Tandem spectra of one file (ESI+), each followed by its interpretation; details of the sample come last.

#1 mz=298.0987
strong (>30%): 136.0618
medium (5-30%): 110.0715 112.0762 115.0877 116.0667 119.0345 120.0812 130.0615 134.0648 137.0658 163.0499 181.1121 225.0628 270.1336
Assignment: The ion is C11H16N5O3S+. Retention time: 15.4 min.
Structure candidates for C11H15N5O3S [M+H]+, most likely first: 5'-methylthioadenosine, CSCC1OC(n2cnc3c(N)ncnc32)C(O)C1O, p=0.22 | CSC1C(O)C(CO)OC1n1cnc2c(N)ncnc21, p=0.09 | something else, p=0.69
Peaks: 110.0715 C5H8N3+ | 112.0762 C6H10NO+ | 119.0345 C5H3N4+ | 120.0812 C8H10N+ | 130.0615 C4H8N3O2+ | 136.0618 C5H6N5+ | 163.0499 C8H7N2O2+

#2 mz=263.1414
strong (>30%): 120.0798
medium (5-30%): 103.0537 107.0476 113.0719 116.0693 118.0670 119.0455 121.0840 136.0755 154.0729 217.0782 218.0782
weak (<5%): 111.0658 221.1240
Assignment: C14H19N2O3+; most likely C14H18N2O3 as [M+H]+. No structure assigned. Likely class: Carboxylic acids and derivatives. Retention time: 16.8 min.
Peaks: 103.0537 C8H7+ | 119.0455 C3H7N2O3+ | 120.0798 C8H10N+ | 136.0755 C8H10NO+

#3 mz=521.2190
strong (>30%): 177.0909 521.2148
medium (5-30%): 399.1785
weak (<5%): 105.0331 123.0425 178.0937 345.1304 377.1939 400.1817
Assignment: C28H34NaO8+; most likely C28H34O8 as [M+Na]+. No structure assigned. Retention time: 38.0 min.
Structure candidates for C28H34O8 [M+Na]+, most likely first: CC(COC(=O)CCCCC(=O)OCC(C)COC(=O)c1ccccc1)COC(=O)c1ccccc1 (in silico), p=0.14 | O=C(CCCCC(=O)OCCCCOC(=O)c1ccccc1)OCCCCOC(=O)c1ccccc1 (in silico), p=0.03 | something else, p=0.83
Peaks: 105.0331 C7H5O+ | 177.0909 C11H13O2+ | 345.1304 C17H22NaO6+ | 521.2148 C28H34NaO8+ precursor

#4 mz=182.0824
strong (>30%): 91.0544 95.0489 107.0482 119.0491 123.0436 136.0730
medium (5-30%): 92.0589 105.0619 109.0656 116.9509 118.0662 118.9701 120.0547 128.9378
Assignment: The ion is C9H12NO3+. Retention time: 8.9 min.
Peaks: 91.0544 C7H7+ | 95.0489 C6H7O+ | 107.0482 C7H7O+ | 109.0656 C7H9O+ | 119.0491 C8H7O+ | 123.0436 C7H7O2+

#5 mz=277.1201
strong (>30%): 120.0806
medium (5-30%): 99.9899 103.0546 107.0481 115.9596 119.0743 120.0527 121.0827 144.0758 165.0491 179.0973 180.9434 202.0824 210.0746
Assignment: C14H17N2O4+; most likely C14H16N2O4 as [M+H]+. No structure assigned. Retention time: 19.0 min.
Structure candidates for C14H18N2O5 [M+H-H2O]+, most likely first: Glutamylphenylalanine, NC(CCC(=O)NC(Cc1ccccc1)C(=O)O)C(=O)O, p=0.13 | something else, p=0.87
Peaks: 103.0546 C8H7+ | 107.0481 C7H7O+ | 120.0806 C8H10N+ | 210.0746 C10H12NO4+

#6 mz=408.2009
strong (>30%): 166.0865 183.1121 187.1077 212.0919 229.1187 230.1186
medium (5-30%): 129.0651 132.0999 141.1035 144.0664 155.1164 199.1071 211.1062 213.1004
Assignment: The ion is C16H30N3O9+. Retention time: 15.8 min.
Peaks: 129.0651 C5H9N2O2+ | 166.0865 C9H12NO2+ | 183.1121 C9H15N2O2+ | 187.1077 C8H15N2O3+ | 199.1071 C9H15N2O3+ | 211.1062 C10H15N2O3+ | 212.0919 C10H14NO4+ | 213.1004 C10H15NO4+• | 229.1187 C10H17N2O4+ | 230.1186 C14H16NO2+

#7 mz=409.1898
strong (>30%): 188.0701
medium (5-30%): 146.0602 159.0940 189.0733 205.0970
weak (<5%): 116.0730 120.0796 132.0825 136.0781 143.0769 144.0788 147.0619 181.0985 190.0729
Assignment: The ion is C22H25N4O4+. Retention time: 15.9 min.
Structure candidates for C11H12N2O2 [2M+H]+, most likely first: Tryptophan, NC(Cc1c[nH]c2ccccc12)C(=O)O, p=0.30 | something else, p=0.70
Peaks: 146.0602 C9H8NO+ | 188.0701 C11H10NO2+ | 205.0970 C11H13N2O2+

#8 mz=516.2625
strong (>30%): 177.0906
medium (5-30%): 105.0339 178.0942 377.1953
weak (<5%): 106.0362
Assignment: C28H38NO8+; most likely C28H34O8 as [M+NH4]+. No structure assigned. Likely class: Benzene and substituted derivatives. Retention time: 38.0 min.
Peaks: 105.0339 C7H5O+ | 177.0906 C11H13O2+ | 377.1953 C21H29O6+

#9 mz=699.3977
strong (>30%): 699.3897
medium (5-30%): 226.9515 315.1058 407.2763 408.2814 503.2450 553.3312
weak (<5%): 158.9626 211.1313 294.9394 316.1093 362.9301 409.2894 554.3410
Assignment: C34H60NaO13+; most likely C34H60O13 as [M+Na]+. No structure assigned. Retention time: 36.4 min.
Structure candidates for C34H60O13 [M+Na]+, most likely first: CCCCCCCC=CC(CC(=O)O)OC(=O)CC(CCCCCCC)OC1OC(C)C(O)C(O)C1OC1OC(C)C(O)C(O)C1O (in silico), p=0.19 | something else, p=0.81
Peaks: 409.2894 C22H42NaO5+ | 553.3312 C28H50NaO9+ | 699.3897 C34H60NaO13+ precursor

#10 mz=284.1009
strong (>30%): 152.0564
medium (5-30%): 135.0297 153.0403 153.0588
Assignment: C10H14N5O5+; most likely C10H13N5O5 as [M+H]+. No structure assigned. Retention time: 14.1 min.
Structure candidates for C10H13N5O5 [M+H]+, most likely first: Guanosine, Nc1nc2c(ncn2C2OC(CO)C(O)C2O)c(=O)[nH]1, p=0.25 | something else, p=0.75
Peaks: 135.0297 C5H3N4O+ | 152.0564 C5H6N5O+ | 153.0403 C5H5N4O2+

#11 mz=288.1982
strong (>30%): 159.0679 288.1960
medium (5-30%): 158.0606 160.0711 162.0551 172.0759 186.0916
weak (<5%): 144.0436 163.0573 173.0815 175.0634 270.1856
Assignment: The ion is C18H26NO2+. Likely class: Quinolines and derivatives. Retention time: 30.0 min.
Peaks: 144.0436 C9H6NO+ | 158.0606 C10H8NO+ | 159.0679 C10H9NO+• | 162.0551 C9H8NO2+ | 172.0759 C11H10NO+ | 186.0916 C12H12NO+ | 288.1960 C18H26NO2+ precursor

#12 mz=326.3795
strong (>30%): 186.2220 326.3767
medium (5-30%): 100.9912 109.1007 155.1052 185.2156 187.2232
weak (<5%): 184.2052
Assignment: [M]+ of C22H48N: Didecyl-dimethylammonium, CCCCCCCCCC[N+](C)(C)CCCCCCCCCC, or an isomer much like it. Retention time: 29.2 min.
Structure candidates for C22H48N [M]+, most likely first: Didecyl-dimethylammonium, CCCCCCCCCC[N+](C)(C)CCCCCCCCCC, p=0.92 | something else, p=0.08
Peaks: 184.2052 C12H26N+ | 186.2220 C12H28N+ | 326.3767 C22H48N+ precursor

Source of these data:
Sample origin: Pseudomonas aeruginosa
Mass spectrometer: maXis
Preparation in this study: Bacterial cultures extracted and analysed by LC-MS/MS on a Bruker maXis qTOF.
Sample: treatment: pyocyanin; strain: PAO1 phzF2 transposon mutant; genotype: phzF2 transposon insertion mutant
Project: Paeruginosa PAO1 - PhzF2 metabolomics
Accession: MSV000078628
